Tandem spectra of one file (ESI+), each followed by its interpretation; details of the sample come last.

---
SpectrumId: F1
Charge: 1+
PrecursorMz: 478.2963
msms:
  107.081: 7
  121.096: 7
  123.115: 6  # C9H15+
  128.984: 7
  135.116: 9  # C10H15+
  147.113: 7
  151.145: 6
  155.008: 7
  172.119: 8
  216.064: 8
  238.050: 8
  259.001: 7
  264.989: 6
  266.874: 7
  274.978: 8
  306.283: 7
  321.132: 7
  337.272: 100  # C21H37O3+
  338.281: 9  # C17H41NO3P+
  339.282: 6
  341.039: 6
  355.092: 9
  382.957: 7
  386.263: 7  # C17H41NO6P+ (C6H4O lost)
  425.512: 8
  435.837: 7
  476.358: 11
  478.303: 13
ID: [M+H]+ of LPE 18:2, C23H44NO7P (rule-based lipid annotation). Retention time: 518 s.

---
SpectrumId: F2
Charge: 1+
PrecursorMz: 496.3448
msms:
  104.107: 19  # C5H14NO+
  105.112: 2
  125.000: 8  # C2H6O4P+
  166.059: 3
  184.073: 66  # C5H15NO4P+
  185.077: 5
  258.110: 2
  313.270: 3  # C19H37O3+
  314.280: 1
  478.328: 8  # C24H49NO6P+ (H2O lost)
  479.326: 2
  496.340: 100  # C24H51NO7P+ (precursor)
ID: Ion formula C24H51NO7P+; adduct and structure open. Class: Glycerophospholipids. Retention time: 550 s.

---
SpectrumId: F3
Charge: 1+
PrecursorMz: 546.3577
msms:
  104.107: 18  # C5H14NO+
  105.099: 2
  109.101: 3  # C8H13+
  146.981: 15  # C2H5NaO4P+
  154.939: 2
  176.993: 4
  184.072: 3
  205.050: 2
  240.893: 2
  249.261: 2
  341.306: 11  # C21H41O3+
  342.313: 4
  371.666: 2
  418.778: 2
  435.318: 2
  443.249: 5  # C21H41NaO6P+
  479.220: 2
  482.057: 2
  485.181: 2
  487.278: 38  # C23H45NaO7P+ (C3H9N lost)
  488.283: 6
  489.291: 3
  514.807: 2
  530.384: 3
  543.349: 3
  543.841: 4
  544.351: 3
  546.352: 100  # C26H54NNaO7P+ (precursor)
ID: Level 3: C26H54NO7P | [M+Na]+ | LPC 18:0 or isomer. Class: lysophosphatidylcholine. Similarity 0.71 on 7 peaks. Retention time: 609 s.

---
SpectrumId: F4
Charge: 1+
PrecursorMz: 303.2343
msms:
  91.050: 8
  93.073: 8
  105.069: 12  # C8H9+
  107.085: 15  # C8H11+
  117.072: 10  # C9H9+
  121.099: 11  # C9H13+
  123.115: 8  # C9H15+
  133.104: 10
  134.108: 7
  135.081: 9  # C9H11O+
  147.119: 10
  149.131: 9  # C11H17+
  151.146: 10
  157.102: 7  # C12H13+
  159.117: 7  # C12H15+
  161.131: 13  # C12H17+
  163.146: 9  # C12H19+
  189.168: 10
  193.119: 9
  195.143: 11
  201.124: 6
  201.162: 12  # C15H21+
  222.155: 10
  233.161: 7
  267.210: 13  # C20H27+ (2 H2O lost)
  269.220: 7
  285.220: 7  # C20H29O+ (H2O lost)
  303.232: 100  # C20H31O2+ (precursor)
ID: Ion formula C20H31O2+; adduct and structure open. Retention time: 668 s.

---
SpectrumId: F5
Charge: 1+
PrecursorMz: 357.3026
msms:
  95.085: 9  # C7H11+
  97.100: 9  # C7H13+
  109.097: 9
  111.081: 6  # C7H11O+
  111.119: 5
  112.081: 5
  121.102: 14  # C9H13+
  123.119: 5
  135.116: 16  # C10H15+
  136.122: 7
  149.131: 16  # C11H17+
  151.150: 6
  157.124: 5
  166.166: 8
  175.148: 5
  185.153: 5
  207.132: 5
  247.242: 22  # C18H31+
  248.245: 7
  265.253: 100  # C18H33O+ (C3H8O3 lost)
  266.258: 22
  283.261: 18  # C18H35O2+ (C3H6O2 lost)
  339.221: 6
  339.289: 58  # C21H39O3+ (H2O lost)
  339.336: 5
  340.293: 23
  341.297: 8
  357.298: 15  # C21H41O4+ (precursor)
ID: [M+H]+ of C21H40O4. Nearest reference: MG 18:1; the fit is partial. Double-bond position and branching are not determined. Compound class: monoacylglycerol. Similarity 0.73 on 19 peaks. Retention time: 711 s.

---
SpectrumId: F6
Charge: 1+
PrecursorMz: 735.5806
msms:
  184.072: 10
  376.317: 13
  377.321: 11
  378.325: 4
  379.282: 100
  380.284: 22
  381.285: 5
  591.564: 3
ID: Ion formula C42H80NaO8+; adduct and structure open. Class: Glycerolipids. Retention time: 711 s.

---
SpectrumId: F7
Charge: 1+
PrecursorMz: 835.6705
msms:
  146.981: 31
  157.094: 9  # C5H14N2NaO2+
  158.857: 7
  184.073: 100
  239.092: 9
  301.153: 8
  381.269: 8
  408.310: 12
  430.767: 8
  447.317: 9
  452.509: 8
  453.297: 9
  453.514: 16  # C30H65N2+
  481.270: 8  # C24H43NaO6P+
  612.590: 8
  623.593: 8
  643.995: 8
  652.610: 16
  653.604: 15
  654.609: 16
  747.499: 8
  763.076: 8
  776.585: 22  # C44H84NNaO6P+ (C3H9N lost)
  777.590: 10
  831.693: 9
  832.690: 12
  833.698: 9
  835.667: 48  # C47H93N2NaO6P+ (precursor)
ID: Ion formula C47H93N2NaO6P+; adduct and structure open. Class: Sphingolipids. Another ion of the same compound would help confirm this. Retention time: 745 s.

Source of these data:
Organism or sample type: Fusobacterium nucleatum
Instrument: maXis
Material: biofilm extract
Project: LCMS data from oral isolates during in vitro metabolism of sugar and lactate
